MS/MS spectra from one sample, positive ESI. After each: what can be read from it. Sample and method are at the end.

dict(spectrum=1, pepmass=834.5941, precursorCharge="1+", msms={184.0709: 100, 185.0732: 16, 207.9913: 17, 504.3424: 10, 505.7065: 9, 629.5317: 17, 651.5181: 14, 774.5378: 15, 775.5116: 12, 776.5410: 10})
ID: PC 40:6, C48H84NO8P, [M+H]+; phosphatidylcholine by its class-specific fragments. Only the total of carbons and double bonds is known. Retention time: 13.2 min.

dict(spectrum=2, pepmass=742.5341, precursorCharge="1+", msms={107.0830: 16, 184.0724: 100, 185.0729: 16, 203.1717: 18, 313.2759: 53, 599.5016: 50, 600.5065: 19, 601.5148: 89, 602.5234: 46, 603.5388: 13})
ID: Ion formula C41H77NO8P+; adduct and structure open. Likely class: Glycerophospholipids. Estimated probability 0.95. Retention time: 13.4 min.

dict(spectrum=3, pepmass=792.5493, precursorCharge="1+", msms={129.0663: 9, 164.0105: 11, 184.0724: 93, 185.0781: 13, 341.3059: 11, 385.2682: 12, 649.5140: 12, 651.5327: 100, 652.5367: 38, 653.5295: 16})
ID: Ion formula C45H79NO8P+; adduct and structure open. Likely class: Glycerophospholipids. Estimated probability 1.00. Retention time: 13.5 min.

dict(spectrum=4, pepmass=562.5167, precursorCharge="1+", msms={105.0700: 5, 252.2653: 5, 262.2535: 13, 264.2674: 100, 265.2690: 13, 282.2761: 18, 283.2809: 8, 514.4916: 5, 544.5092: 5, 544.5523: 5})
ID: ceramide; Cer 18:1;O2/18:2; C36H67NO3; [M+H]+. Retention time: 13.6 min.

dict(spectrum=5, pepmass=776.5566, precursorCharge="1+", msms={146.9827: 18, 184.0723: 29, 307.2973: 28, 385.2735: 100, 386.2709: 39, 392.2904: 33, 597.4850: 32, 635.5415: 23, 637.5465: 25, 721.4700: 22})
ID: Ion formula C45H79NO7P+; adduct and structure open. Likely class: Glycerophospholipids. Estimated probability 0.99. Retention time: 13.6 min.

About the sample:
Species: Mus musculus
Acquired on: maXis
Preparation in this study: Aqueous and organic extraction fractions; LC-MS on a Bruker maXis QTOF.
Extract: aqueous
Dataset: Mouse dataset
Tags: Mouse
MassIVE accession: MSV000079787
